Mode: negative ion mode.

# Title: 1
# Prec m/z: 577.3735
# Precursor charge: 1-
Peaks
75.0086: 3 [C2H3O3-]
85.0294: 2 [C4H5O2-]
113.0243: 2 [C5H5O3-]
559.3609: 1
577.3732: 100 [C33H53O8- precursor]
END
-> Likely formula C33H54O8 ([M-H]-, ion C33H53O8-). Class: Steroids and steroid derivatives. Confidence 0.96. RT 6.0 min. Energy setting: 30.
Ranked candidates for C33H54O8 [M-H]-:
  CC(C)CC(=O)CC(C)C1CCC2C3CCC4CC(OC5OC(C(=O)O)C(O)C(O)C5O)CCC4(C)C3CCC12C 0.05
  CC(CCCC(C)(C)O)C1CCC2C3CC=C4CC(OC5OC(C(=O)O)C(O)C(O)C5O)CCC4(C)C3CCC12C (in silico) 0.05
  none of these 0.90

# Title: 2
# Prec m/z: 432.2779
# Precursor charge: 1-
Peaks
89.0065: 8 [C3H5OS-]
107.0170: 100 [C3H7O2S-]
237.2217: 2
280.2628: 3
324.2531: 6 [C19H34NO3-]
END
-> Likely formula C22H43NO5S ([M-H]-, ion C22H42NO5S-). Confidence 0.97. RT 6.0 min. Energy setting: 30.
Ranked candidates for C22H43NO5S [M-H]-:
  CCCCCCCCCCCCCCCC(=O)NC(CSCC(O)CO)C(=O)O 0.49
  CCCCCCCCCCCCCCCC(=O)NC(CSC(CO)CO)C(=O)O 0.06
  none of these 0.45

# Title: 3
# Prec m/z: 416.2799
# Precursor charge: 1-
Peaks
74.0246: 70 [C2H4NO2-]
84.0458: 4 [C4H6NO-]
104.0350: 24 [C3H6NO3-]
174.2136: 4
180.0661: 38 [C9H10NO3-]
216.8544: 9
280.2342: 9
354.2827: 20
368.2591: 32 [C24H34NO2- (loss of CH4O2)]
372.2898: 11 [C24H38NO2- (loss of CO2)]
380.1998: 6
386.2689: 100 [C24H36NO3- (loss of CH2O)]
416.2804: 63 [C25H38NO4- precursor]
END
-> Best ion formula, uncertain: C25H38NO4-. Class: Carboxylic acids and derivatives. Confidence 0.86. RT 6.0 min. Energy setting: 30.

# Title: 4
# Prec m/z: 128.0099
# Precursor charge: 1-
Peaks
41.9985: 38 [CNO- (loss of C2H2N2O2)]
84.9386: 17
85.0042: 13 [C2HN2O2- (loss of HNCO)]
85.0294: 2
128.0099: 100 [C3H2N3O3- precursor]
END
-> Composition C3H2N3O3-; not identified further. Confidence 1.00. RT 6.0 min. Energy setting: 30.

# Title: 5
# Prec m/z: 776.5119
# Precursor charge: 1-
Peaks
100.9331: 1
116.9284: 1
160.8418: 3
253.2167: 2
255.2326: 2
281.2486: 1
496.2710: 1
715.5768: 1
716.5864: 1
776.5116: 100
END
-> No annotation. RT 5.9 min. Energy setting: 30.

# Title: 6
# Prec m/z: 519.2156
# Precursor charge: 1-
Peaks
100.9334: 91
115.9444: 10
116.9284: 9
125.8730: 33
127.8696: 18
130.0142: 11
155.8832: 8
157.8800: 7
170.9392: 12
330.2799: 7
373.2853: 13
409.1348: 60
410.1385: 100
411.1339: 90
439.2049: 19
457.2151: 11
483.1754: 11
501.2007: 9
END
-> No annotation. RT 6.0 min. Energy setting: 30.

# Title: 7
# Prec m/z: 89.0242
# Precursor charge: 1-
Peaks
41.0032: 2 [C2HO- (loss of CH4O2)]
43.0189: 16 [C2H3O- (loss of CH2O2)]
59.0136: 4 [C2H3O2- (loss of CH2O)]
89.0242: 100 [C3H5O3- precursor]
END
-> Composition C3H5O3-; not identified further. May be an in-source fragment. Confidence 1.00. RT 6.0 min. Energy setting: 30.

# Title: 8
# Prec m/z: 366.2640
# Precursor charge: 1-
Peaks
60.9932: 4 [CHO3-]
74.0246: 46 [C2H4NO2-]
104.0350: 21 [C3H6NO3-]
113.0805: 2
153.0219: 2
261.2218: 8 [C18H29O-]
279.2334: 2
292.2630: 19 [C19H34NO- (loss of C2H2O3)]
304.2638: 44 [C20H34NO- (loss of CH2O3)]
311.3634: 2
318.2430: 42 [C20H32NO2- (loss of CH4O2)]
336.2536: 100 [C20H34NO3- (loss of CH2O)]
366.2646: 46 [C21H36NO4- precursor]
END
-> Composition C21H36NO4-; not identified further. Class: Carboxylic acids and derivatives. Confidence 1.00. RT 6.0 min. Energy setting: 30.

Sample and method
Species: Mus musculus
MS platform: Thermo Orbitrap Exploris 120
Strain: C57BL/6J
Treatment: saline control (gavage)
Time: 8 weeks
Extract: 80% methanol-water
Dose: 0 mg/kg
Material: ileal contents
Project: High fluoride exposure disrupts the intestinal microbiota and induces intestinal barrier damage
